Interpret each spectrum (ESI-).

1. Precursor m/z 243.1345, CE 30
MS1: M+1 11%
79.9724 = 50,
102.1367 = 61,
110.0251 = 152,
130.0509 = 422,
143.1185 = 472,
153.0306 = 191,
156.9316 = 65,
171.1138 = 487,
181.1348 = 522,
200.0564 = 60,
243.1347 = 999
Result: C11H19N2O4-; most likely C11H20N2O4 as [M-H]-. No structure assigned. Class: Carboxylic acids and derivatives. It comes off at 74 s.
Peak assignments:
  m/z 110.0251 C5H4NO2- (C6H15NO2 lost)
  m/z 130.0509 C5H8NO3- (C6H11NO lost)
  m/z 143.1185 C7H15N2O- (C4H4O3 lost)
  m/z 171.1138 C8H15N2O2- (C3H4O2 lost)
  m/z 181.1348 C10H17N2O- (CH2O3 lost)
  m/z 243.1347 precursor
Ranked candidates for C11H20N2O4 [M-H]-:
  CC(C)CC(N)C(=O)N1CC(O)CC1C(=O)O, p=0.30
  isoleucyl-hydroxyproline, CCC(C)C(N)C(=O)N1CC(O)CC1C(=O)O, p=0.24
  something else, p=0.46

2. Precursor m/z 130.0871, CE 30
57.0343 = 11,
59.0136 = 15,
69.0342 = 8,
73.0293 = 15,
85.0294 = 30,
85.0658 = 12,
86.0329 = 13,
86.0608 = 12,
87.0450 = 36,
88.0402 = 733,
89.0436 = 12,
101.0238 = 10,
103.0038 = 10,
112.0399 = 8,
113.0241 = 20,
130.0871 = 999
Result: C6H12NO2-; most likely C6H13NO2 as [M-H]-. No structure assigned. Class: Carboxylic acids and derivatives. It comes off at 74 s.
Peak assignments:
  m/z 85.0294 C4H5O2- (C2H7N lost)
  m/z 87.0450 C4H7O2- (C2H5N lost)
  m/z 88.0402 C3H6NO2- (C3H6 lost)
  m/z 130.0871 precursor
Ranked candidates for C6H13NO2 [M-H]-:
  Leucine, CC(C)CC(N)C(=O)O, p=0.22
  2-(propan-2-ylamino)propanoic acid, CC(C)NC(C)C(=O)O, p=0.06
  Isoleucine, CCC(C)C(N)C(=O)O, p=0.04
  something else, p=0.68

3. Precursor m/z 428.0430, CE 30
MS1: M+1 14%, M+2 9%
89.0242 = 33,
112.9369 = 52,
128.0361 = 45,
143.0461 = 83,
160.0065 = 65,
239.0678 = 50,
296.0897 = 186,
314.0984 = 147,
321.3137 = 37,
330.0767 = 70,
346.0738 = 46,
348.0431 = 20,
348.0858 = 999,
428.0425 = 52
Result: C12H18N3O10S2-; most likely C12H19N3O10S2 as [M-H]-. No structure assigned. Class: Carboxylic acids and derivatives. It comes off at 74 s.
Peak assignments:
  m/z 112.9369 HO3S2-
  m/z 143.0461 C5H7N2O3-
  m/z 160.0065 C5H6NO3S-
  m/z 314.0984 C12H16N3O7- (H2O3S2 lost)
  m/z 330.0767 C12H16N3O6S- (H2O4S lost)
  m/z 348.0858 C12H18N3O7S- (SO3 lost)
  m/z 428.0425 precursor
Ranked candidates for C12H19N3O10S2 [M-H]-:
  CC(=O)NC(CCC(=O)NC(CSS(=O)(=O)O)C(=O)NCC(=O)O)C(=O)O (in silico), p=0.22
  something else, p=0.78

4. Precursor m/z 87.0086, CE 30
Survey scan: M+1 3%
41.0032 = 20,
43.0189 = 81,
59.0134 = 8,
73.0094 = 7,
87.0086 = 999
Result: The ion is C3H3O3-. It comes off at 75 s.
Peak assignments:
  m/z 41.0032 C2HO- (CH2O2 lost)
  m/z 43.0189 C2H3O- (CO2 lost)
  m/z 59.0134 C2H3O2- (CO lost)
  m/z 87.0086 precursor

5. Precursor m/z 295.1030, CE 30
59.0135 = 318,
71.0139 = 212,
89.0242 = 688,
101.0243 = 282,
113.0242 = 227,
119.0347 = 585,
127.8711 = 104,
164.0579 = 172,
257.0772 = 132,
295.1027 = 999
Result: The ion is C11H19O9-. It comes off at 75 s.
Peak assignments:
  m/z 59.0135 C2H3O2-
  m/z 71.0139 C3H3O2-
  m/z 89.0242 C3H5O3-
  m/z 101.0243 C4H5O3- (C7H14O6 lost)
  m/z 113.0242 C5H5O3- (C6H14O6 lost)
  m/z 119.0347 C4H7O4- (C7H12O5 lost)
  m/z 295.1027 precursor

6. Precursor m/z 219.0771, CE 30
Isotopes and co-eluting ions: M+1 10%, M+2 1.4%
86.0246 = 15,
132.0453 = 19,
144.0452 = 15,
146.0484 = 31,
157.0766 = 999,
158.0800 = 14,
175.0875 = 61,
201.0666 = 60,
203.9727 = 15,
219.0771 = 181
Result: The ion is C11H11N2O3-. It comes off at 75 s.
Peak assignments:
  m/z 157.0766 C10H9N2- (CH2O3 lost)
  m/z 175.0875 C10H11N2O- (CO2 lost)
  m/z 201.0666 C11H9N2O2- (H2O lost)
  m/z 219.0771 precursor

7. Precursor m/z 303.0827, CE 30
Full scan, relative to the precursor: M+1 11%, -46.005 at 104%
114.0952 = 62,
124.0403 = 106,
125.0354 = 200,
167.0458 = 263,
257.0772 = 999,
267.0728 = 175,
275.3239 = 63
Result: The ion is C11H15N2O8-. Class: Pyrimidine nucleosides. It comes off at 76 s.
Peak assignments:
  m/z 124.0403 C6H6NO2- (C5H9NO6 lost)
  m/z 125.0354 C5H5N2O2- (C6H10O6 lost)
  m/z 167.0458 C7H7N2O3- (C4H8O5 lost)
  m/z 257.0772 C10H13N2O6- (CH2O2 lost)

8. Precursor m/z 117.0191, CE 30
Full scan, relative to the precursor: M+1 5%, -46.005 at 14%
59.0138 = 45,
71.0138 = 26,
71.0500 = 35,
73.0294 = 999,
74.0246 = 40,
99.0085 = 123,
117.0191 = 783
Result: The ion is C4H5O4-. It comes off at 76 s.
Peak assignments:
  m/z 59.0138 C2H3O2- (C2H2O2 lost)
  m/z 73.0294 C3H5O2- (CO2 lost)
  m/z 99.0085 C4H3O3- (H2O lost)
  m/z 117.0191 precursor

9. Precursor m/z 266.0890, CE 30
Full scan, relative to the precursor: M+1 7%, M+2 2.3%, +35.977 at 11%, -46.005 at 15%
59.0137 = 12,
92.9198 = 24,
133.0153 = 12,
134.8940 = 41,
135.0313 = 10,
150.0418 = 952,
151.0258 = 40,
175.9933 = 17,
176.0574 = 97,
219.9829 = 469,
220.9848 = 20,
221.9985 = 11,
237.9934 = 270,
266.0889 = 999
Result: The ion is C10H12N5O4-. It comes off at 77 s.
Peak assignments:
  m/z 150.0418 C5H4N5O- (C5H8O3 lost)
  m/z 151.0258 C5H3N4O2- (C5H9NO2 lost)
  m/z 176.0574 C7H6N5O- (C3H6O3 lost)
  m/z 266.0889 precursor

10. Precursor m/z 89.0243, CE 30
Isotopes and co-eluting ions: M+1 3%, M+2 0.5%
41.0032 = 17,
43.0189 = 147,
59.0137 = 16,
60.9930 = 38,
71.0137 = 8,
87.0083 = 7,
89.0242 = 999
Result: The ion is C3H5O3-. Possibly formed in the source. It comes off at 77 s.
Peak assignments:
  m/z 41.0032 C2HO- (CH4O2 lost)
  m/z 43.0189 C2H3O- (CH2O2 lost)
  m/z 59.0137 C2H3O2- (CH2O lost)
  m/z 60.9930 CHO3- (C2H4 lost)
  m/z 71.0137 C3H3O2- (H2O lost)
  m/z 89.0242 precursor

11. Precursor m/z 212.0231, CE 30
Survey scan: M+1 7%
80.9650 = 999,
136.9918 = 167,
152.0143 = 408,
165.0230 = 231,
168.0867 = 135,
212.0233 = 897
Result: C5H10NO6S-; most likely C5H11NO6S as [M-H]-. No structure assigned. It comes off at 77 s.
Peak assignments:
  m/z 80.9650 HO3S- (C5H9NO3 lost)
  m/z 136.9918 C3H5O4S- (C2H5NO2 lost)
  m/z 212.0233 precursor

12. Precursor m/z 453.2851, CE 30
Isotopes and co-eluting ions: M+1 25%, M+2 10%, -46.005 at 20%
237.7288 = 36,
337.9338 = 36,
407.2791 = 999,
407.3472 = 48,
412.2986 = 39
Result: The ion is C25H41O7-. Class: Steroids and steroid derivatives. It comes off at 78 s.
Peak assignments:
  m/z 407.2791 C24H39O5- (CH2O2 lost)

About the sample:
Source: Mus musculus
MS platform: Thermo Orbitrap Exploris 120
Sample metadata: extract: 80% methanol-water; time: 8 weeks; treatment: sodium fluoride (gavage); material: ileal contents; dose: 24 mg/kg; strain: C57BL/6J
Study: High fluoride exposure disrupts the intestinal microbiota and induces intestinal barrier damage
